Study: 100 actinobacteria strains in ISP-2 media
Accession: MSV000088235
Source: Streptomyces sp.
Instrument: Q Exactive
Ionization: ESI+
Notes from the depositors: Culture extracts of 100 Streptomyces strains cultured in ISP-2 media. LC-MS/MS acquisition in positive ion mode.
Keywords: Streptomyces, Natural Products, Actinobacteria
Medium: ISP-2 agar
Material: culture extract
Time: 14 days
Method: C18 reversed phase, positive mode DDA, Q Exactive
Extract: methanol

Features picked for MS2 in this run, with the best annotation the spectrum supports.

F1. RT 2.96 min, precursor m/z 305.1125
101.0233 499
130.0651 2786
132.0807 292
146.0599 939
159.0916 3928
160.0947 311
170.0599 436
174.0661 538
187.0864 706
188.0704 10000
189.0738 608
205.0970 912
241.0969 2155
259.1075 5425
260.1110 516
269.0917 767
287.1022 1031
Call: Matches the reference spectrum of 2-(3-carboxypropanoylamino)-3-indol-3-ylpropanoic acid. Formula C15H16N2O5, ion [M+H]+, structure O=C(O)CCC(=O)NC(Cc1c[nH]c2ccccc12)C(=O)O. Class: Organic acids and derivatives > Carboxylic acids and derivatives.
Fragment ions: m/z 287.1022 C15H15N2O4+ loss of H2O | m/z 269.0917 C15H13N2O3+ loss of 2 H2O | m/z 259.1075 C14H15N2O3+ loss of CH2O2 | m/z 241.0969 C14H13N2O2+ loss of CH2O2 + H2O | m/z 205.0970 C11H13N2O2+ | m/z 188.0704 C11H10NO2+ | m/z 187.0864 C11H11N2O+ | m/z 170.0599 C11H8NO+ | m/z 159.0916 C10H11N2+ tryptophan immonium | m/z 146.0599 C9H8NO+ | m/z 132.0807 C9H10N+ | m/z 130.0651 C9H8N+ indolylmethyl (quinolinium) | m/z 101.0233 C4H5O3+

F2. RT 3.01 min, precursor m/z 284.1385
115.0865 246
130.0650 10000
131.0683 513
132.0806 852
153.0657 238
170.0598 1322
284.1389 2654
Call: Putatively cyclo(L-Trp-L-Pro) (C16H17N3O2, [M+H]+): O=C1NC(Cc2c[nH]c3ccccc23)C(=O)N2CCCC12. Compound class: Organic acids and derivatives / Carboxylic acids and derivatives.
Fragment ions: m/z 284.1389 C16H18N3O2+ (precursor) | m/z 170.0598 C11H8NO+ | m/z 153.0657 C7H9N2O2+ | m/z 132.0806 C9H10N+ | m/z 130.0650 C9H8N+ indolylmethyl (quinolinium) | m/z 115.0865 C5H11N2O+

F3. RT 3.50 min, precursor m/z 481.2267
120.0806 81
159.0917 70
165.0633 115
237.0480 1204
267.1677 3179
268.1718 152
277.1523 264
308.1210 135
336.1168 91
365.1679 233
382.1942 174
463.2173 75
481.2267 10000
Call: Unassigned.

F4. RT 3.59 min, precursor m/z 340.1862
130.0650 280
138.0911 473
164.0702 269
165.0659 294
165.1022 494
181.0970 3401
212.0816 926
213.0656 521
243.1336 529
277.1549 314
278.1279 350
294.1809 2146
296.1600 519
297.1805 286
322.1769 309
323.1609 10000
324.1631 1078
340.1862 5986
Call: Ion C16H26N3O5+, likely [M+H]+ of C16H25N3O5; structure open. (p = 0.71).
Fragment ions: m/z 340.1862 C16H26N3O5+ (precursor) | m/z 323.1609 C16H23N2O5+ loss of NH3 | m/z 296.1600 C14H22N3O4+ loss of C2H4O | m/z 294.1809 C15H24N3O3+ loss of CH2O2 | m/z 243.1336 C11H19N2O4+ loss of C5H7NO | m/z 181.0970 C9H13N2O2+ | m/z 165.1022 C9H13N2O+ | m/z 138.0911 C8H12NO+

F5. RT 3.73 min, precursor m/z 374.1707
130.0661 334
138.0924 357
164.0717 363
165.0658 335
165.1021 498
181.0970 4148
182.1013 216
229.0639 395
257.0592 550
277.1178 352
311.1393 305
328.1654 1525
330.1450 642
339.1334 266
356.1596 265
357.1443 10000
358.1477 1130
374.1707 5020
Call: Ion formula C19H24N3O5+; adduct and structure open. (p = 0.98).
Fragment ions: m/z 374.1707 C19H24N3O5+ (precursor) | m/z 357.1443 C19H21N2O5+ loss of NH3 | m/z 330.1450 C17H20N3O4+ loss of C2H4O | m/z 328.1654 C18H22N3O3+ loss of CH2O2 | m/z 181.0970 C9H13N2O2+ | m/z 165.1021 C9H13N2O+

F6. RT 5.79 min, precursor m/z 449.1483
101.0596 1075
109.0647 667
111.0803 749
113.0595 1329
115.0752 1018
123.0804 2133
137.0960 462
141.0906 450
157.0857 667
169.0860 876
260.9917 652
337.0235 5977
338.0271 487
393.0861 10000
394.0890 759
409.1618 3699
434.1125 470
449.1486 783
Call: No annotation.

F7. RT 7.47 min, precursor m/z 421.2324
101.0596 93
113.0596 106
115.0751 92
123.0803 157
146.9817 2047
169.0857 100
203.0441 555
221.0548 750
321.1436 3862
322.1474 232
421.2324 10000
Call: Ion C18H39NaO7P+, likely [M+Na]+ of C18H39O7P; structure open. Likely class: Organic phosphoric acids and derivatives. (p = 0.99).
Chance of each structure for C18H39O7P [M+Na]+: Tri(butoxyethyl)phosphate, CCCCOCCOP(=O)(OCCOCCCC)OCCOCCCC: 0.17 | other: 0.83
Fragment ions: m/z 421.2324 C18H39NaO7P+ (precursor) | m/z 321.1436 C12H27NaO6P+ | m/z 221.0548 C6H15NaO5P+ | m/z 203.0441 C6H13NaO4P+ | m/z 146.9817 C2H5NaO4P+ | m/z 123.0803 C8H11O+

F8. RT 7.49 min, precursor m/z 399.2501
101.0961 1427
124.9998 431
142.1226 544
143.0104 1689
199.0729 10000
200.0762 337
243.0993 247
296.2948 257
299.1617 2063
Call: Tri(butoxyethyl)phosphate, C18H39O7P, [M+H]+, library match (level 2). SMILES CCCCOCCOP(=O)(OCCOCCCC)OCCOCCCC. Compound class: Organic phosphoric acids and derivatives.
Fragment ions: m/z 299.1617 C12H28O6P+ | m/z 243.0993 C8H20O6P+ | m/z 199.0729 C6H16O5P+ | m/z 143.0104 C2H8O5P+ | m/z 124.9998 C2H6O4P+

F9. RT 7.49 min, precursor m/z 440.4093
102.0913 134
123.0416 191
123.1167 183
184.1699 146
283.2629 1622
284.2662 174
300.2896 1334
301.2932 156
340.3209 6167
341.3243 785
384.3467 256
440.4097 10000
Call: Ion C27H54NO3+, likely [M+H]+ of C27H53NO3; structure open. Likely class: Fatty Acyls. (p = 0.96).
Chance of each structure for C27H53NO3 [M+H]+: CCCCCCCCCCCCCCCC(=O)OCCN1C(C)(C)CC(O)CC1(C)C (in silico): 0.21 | other: 0.79
Fragment ions: m/z 440.4097 C27H54NO3+ (precursor) | m/z 384.3467 C23H46NO3+ loss of C4H8 | m/z 340.3209 C21H42NO2+ | m/z 300.2896 C18H38NO2+ | m/z 283.2629 C18H35O2+

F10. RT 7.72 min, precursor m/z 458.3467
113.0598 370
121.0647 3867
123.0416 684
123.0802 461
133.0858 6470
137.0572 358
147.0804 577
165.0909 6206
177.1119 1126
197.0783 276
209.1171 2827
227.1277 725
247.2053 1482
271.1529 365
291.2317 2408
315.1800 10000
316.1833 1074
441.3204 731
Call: Ion C25H48NO6+, likely [M+NH4]+ of C25H44O6; structure open. Likely class: Benzene and substituted derivatives. (p = 0.98).
Chance of each structure for C25H44O6 [M+NH4]+: CCCCCCC(C)(C)c1ccc(OCCOCCOCCOCCOCCO)cc1: 0.43 | CCCCCCCCCc1ccc(OCCOCCOCCOCCOCCO)cc1: 0.11 | CCCCCC(C)(CC)c1ccc(OCCOCCOCCOCCOCCO)cc1: 0.04 | CCC(C)CCC(CC)c1ccc(OCCOCCOCCOCCOCCO)cc1: 0.04 | other: 0.38
Fragment ions: m/z 441.3204 C25H45O6+ loss of NH3 | m/z 315.1800 C16H27O6+ | m/z 247.2053 C17H27O+ | m/z 227.1277 C12H19O4+ | m/z 209.1171 C12H17O3+ | m/z 165.0909 C10H13O2+ | m/z 147.0804 C10H11O+ | m/z 123.0802 C8H11O+ | m/z 121.0647 C8H9O+

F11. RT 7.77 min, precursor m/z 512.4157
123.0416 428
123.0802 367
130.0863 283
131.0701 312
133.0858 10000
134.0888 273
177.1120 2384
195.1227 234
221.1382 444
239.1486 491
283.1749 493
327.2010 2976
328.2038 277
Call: Ion C26H58NO8+, likely [M+NH4]+ of C26H54O8; structure open. Likely class: Organooxygen compounds. (p = 0.96).
Chance of each structure for C26H54O8 [M+NH4]+: Dodecylheptaglycol, CCCCCCCCCCCCOCCOCCOCCOCCOCCOCCOCCO: 0.38 | CCCCCCCCCCC(C)OCCOCCOCCOCCOCCOCCOCCO (in silico): 0.04 | CCCCCCCC(CCCC)OCCOCCOCCOCCOCCOCCOCCO: 0.04 | other: 0.54
Fragment ions: m/z 327.2010 C14H31O8+ | m/z 283.1749 C12H27O7+ | m/z 239.1486 C10H23O6+ | m/z 221.1382 C10H21O5+ | m/z 177.1120 C8H17O4+ | m/z 133.0858 C6H13O3+

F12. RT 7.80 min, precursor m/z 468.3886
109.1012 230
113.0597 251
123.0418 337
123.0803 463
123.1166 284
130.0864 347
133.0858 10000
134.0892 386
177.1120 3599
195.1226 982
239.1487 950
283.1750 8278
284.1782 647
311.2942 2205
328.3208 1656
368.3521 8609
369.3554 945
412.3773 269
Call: Ion formula C24H54NO7+; adduct and structure open. Likely class: Organooxygen compounds. (p = 0.96).
Fragment ions: m/z 368.3521 C23H46NO2+ | m/z 283.1750 C12H27O7+ | m/z 239.1487 C10H23O6+ | m/z 195.1226 C8H19O5+ | m/z 123.0803 C8H11O+

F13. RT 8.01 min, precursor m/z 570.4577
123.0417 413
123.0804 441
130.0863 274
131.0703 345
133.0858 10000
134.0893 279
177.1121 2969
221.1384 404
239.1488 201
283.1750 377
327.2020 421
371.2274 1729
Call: Ion C29H64NO9+, likely [M+NH4]+ of C29H60O9; structure open. Likely class: Organooxygen compounds. (p = 0.92).
Chance of each structure for C29H60O9 [M+NH4]+: CCCCCCCCCCCC(C)OCCOCCOCCOCCOCCOCCOCCOCCO: 0.27 | CCCCCCCCCCCCCOCCOCCOCCOCCOCCOCCOCCOCCO: 0.18 | other: 0.55
Fragment ions: m/z 371.2274 C16H35O9+ | m/z 327.2020 C14H31O8+ | m/z 221.1384 C10H21O5+ | m/z 177.1121 C8H17O4+ | m/z 133.0858 C6H13O3+ | m/z 123.0804 C8H11O+

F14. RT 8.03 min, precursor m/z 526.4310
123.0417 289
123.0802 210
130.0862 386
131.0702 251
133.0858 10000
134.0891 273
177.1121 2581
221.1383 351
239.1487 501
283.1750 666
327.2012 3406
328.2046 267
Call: Ion C27H60NO8+, likely [M+NH4]+ of C27H56O8; structure open. Likely class: Organooxygen compounds. (p = 0.98).
Chance of each structure for C27H56O8 [M+NH4]+: CCCCCCCCCCCCCOCCOCCOCCOCCOCCOCCOCCO: 0.17 | CCCCCCCCCCCC(C)OCCOCCOCCOCCOCCOCCOCCO (in silico): 0.09 | other: 0.74
Fragment ions: m/z 327.2012 C14H31O8+ | m/z 283.1750 C12H27O7+ | m/z 239.1487 C10H23O6+

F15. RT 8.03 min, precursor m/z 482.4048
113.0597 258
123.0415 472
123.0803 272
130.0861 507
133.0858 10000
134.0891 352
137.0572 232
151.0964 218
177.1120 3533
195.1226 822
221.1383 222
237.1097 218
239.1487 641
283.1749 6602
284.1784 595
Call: Ion C25H56NO7+, likely [M+NH4]+ of C25H52O7; structure open. Likely class: Organooxygen compounds. (p = 0.90).
Chance of each structure for C25H52O7 [M+NH4]+: CCCCCCCCCCCCCOCCOCCOCCOCCOCCOCCO: 0.24 | CCCCCCCCCCCC(C)OCCOCCOCCOCCOCCOCCO (in silico): 0.08 | other: 0.68
Fragment ions: m/z 283.1749 C12H27O7+ | m/z 239.1487 C10H23O6+ | m/z 195.1226 C8H19O5+

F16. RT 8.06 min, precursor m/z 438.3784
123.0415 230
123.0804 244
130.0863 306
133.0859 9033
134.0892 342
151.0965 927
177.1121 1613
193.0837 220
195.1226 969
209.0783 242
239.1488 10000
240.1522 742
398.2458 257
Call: Ion C23H52NO6+, likely [M+NH4]+ of C23H48O6; structure open. (p = 0.92).
Chance of each structure for C23H48O6 [M+NH4]+: 2-[2-[2-[2-(2-tridecoxyethoxy)ethoxy]ethoxy]ethoxy]ethanol, CCCCCCCCCCCCCOCCOCCOCCOCCOCCO: 0.13 | CCCCCCCCCCCC(C)OCCOCCOCCOCCOCCO (in silico): 0.12 | other: 0.75
Fragment ions: m/z 239.1488 C10H23O6+ | m/z 195.1226 C8H19O5+ | m/z 151.0965 C6H15O4+

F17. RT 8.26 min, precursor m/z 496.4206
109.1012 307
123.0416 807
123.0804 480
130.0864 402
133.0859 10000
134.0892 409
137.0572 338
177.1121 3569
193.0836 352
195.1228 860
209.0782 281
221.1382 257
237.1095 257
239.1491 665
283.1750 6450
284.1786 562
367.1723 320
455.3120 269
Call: Ion C26H58NO7+, likely [M+NH4]+ of C26H54O7; structure open. Likely class: Organooxygen compounds. (p = 0.92).
Chance of each structure for C26H54O7 [M+NH4]+: 3,6,9,12,15,18-Hexaoxadotriacontan-1-ol, CCCCCCCCCCCCCCOCCOCCOCCOCCOCCOCCO: 0.43 | CCCCCCCCCCCCC(C)OCCOCCOCCOCCOCCOCCO (in silico): 0.07 | other: 0.50
Fragment ions: m/z 283.1750 C12H27O7+ | m/z 239.1491 C10H23O6+ | m/z 195.1228 C8H19O5+ | m/z 123.0804 C8H11O+

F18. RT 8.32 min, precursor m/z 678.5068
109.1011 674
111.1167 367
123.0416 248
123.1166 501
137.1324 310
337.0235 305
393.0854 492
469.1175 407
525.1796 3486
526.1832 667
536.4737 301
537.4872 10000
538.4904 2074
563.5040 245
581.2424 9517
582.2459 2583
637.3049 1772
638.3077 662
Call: [M+H]+ of PE 31:0, C36H72NO8P (rule-based lipid annotation).
Fragment ions: m/z 537.4872 C34H65O4+ | m/z 123.1166 C9H15+ | m/z 109.1011 C8H13+

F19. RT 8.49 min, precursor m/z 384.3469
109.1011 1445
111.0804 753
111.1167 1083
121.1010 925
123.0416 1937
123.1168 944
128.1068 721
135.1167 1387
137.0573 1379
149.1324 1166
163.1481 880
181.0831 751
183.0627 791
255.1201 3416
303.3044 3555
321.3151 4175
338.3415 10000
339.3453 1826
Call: Ion C23H46NO3+, likely [M+H]+ of C23H45NO3; structure open. (p = 0.98).
Fragment ions: m/z 338.3415 C22H44NO+ loss of CH2O2 | m/z 321.3151 C22H41O+ loss of CH5NO2 | m/z 303.3044 C22H39+ loss of CH7NO3 | m/z 163.1481 C12H19+ | m/z 149.1324 C11H17+ | m/z 135.1167 C10H15+ | m/z 128.1068 C7H14NO+ | m/z 123.1168 C9H15+ | m/z 121.1010 C9H13+ | m/z 111.1167 C8H15+ | m/z 111.0804 C7H11O+ | m/z 109.1011 C8H13+

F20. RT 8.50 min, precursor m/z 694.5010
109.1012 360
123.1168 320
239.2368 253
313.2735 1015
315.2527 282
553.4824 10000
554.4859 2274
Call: Ion formula C36H73NO9P+; adduct and structure open. Likely class: Glycerophospholipids. (p = 0.92).
Fragment ions: m/z 553.4824 C34H65O5+ | m/z 313.2735 C19H37O3+

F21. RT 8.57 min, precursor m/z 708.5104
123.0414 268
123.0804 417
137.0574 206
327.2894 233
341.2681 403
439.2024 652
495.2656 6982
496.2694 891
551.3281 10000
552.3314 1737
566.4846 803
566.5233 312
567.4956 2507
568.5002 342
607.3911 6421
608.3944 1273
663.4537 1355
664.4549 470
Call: Unknown.

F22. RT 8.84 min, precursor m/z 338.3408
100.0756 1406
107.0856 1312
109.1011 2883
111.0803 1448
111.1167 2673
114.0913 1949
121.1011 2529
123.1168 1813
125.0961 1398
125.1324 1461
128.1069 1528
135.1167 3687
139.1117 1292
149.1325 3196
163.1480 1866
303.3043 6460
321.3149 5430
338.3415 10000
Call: FA 22:1 amide, C22H43NO, [M+H]+ (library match).
Fragment ions: m/z 338.3415 C22H44NO+ (precursor) | m/z 321.3149 C22H41O+ loss of NH3 | m/z 303.3043 C22H39+ loss of H2O + NH3 | m/z 163.1480 C12H19+ | m/z 149.1325 C11H17+ | m/z 139.1117 C9H15O+ | m/z 135.1167 C10H15+ | m/z 128.1069 C7H14NO+ | m/z 125.1324 C9H17+ | m/z 123.1168 C9H15+ | m/z 121.1011 C9H13+ | m/z 114.0913 C6H12NO+ | m/z 111.1167 C8H15+ | m/z 109.1011 C8H13+

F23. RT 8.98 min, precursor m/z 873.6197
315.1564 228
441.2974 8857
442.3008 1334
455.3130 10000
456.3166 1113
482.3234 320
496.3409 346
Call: No annotation.

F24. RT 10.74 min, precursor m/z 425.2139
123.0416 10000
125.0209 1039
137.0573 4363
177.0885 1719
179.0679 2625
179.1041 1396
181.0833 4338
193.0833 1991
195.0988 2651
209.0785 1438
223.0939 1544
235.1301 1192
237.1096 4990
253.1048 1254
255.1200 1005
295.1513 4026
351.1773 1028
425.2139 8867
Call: Ion C20H34NaO8+, likely [M+Na]+ of C20H34O8; structure open. (p = 0.92).
Fragment ions: m/z 425.2139 C20H34NaO8+ (precursor) | m/z 351.1773 C17H28NaO6+ loss of C3H6O2 | m/z 295.1513 C14H24NaO5+ | m/z 255.1200 C11H20NaO5+ | m/z 253.1048 C11H18NaO5+ | m/z 237.1096 C11H18NaO4+ | m/z 235.1301 C12H20NaO3+ | m/z 223.0939 C10H16NaO4+ | m/z 209.0785 C9H14NaO4+ | m/z 195.0988 C9H16NaO3+ | m/z 193.0833 C9H14NaO3+ | m/z 181.0833 C8H14NaO3+ | m/z 179.1041 C9H16NaO2+ | m/z 179.0679 C8H12NaO3+ | m/z 177.0885 C9H14NaO2+ | m/z 137.0573 C6H10NaO2+ | m/z 125.0209 C4H6NaO3+ | m/z 123.0416 C5H8NaO2+

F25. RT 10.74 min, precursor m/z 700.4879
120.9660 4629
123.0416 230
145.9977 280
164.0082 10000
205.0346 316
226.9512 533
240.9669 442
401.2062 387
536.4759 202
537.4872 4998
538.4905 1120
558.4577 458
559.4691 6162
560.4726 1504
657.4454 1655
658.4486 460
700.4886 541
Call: Ion C36H72NNaO8P+, likely [M+Na]+ of C36H72NO8P; structure open. Likely class: Glycerophospholipids. (p = 0.98).
Fragment ions: m/z 700.4886 C36H72NNaO8P+ (precursor) | m/z 657.4454 C34H67NaO8P+ loss of C2H5N | m/z 559.4691 C34H64NaO4+ | m/z 164.0082 C2H8NNaO4P+

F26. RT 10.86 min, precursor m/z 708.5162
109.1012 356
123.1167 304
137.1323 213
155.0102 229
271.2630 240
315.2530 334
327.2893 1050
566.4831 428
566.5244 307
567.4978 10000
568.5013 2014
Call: Ion formula C37H75NO9P+; adduct and structure open. Likely class: Glycerophospholipids. (p = 0.99).
Fragment ions: m/z 567.4978 C35H67O5+ | m/z 327.2893 C20H39O3+
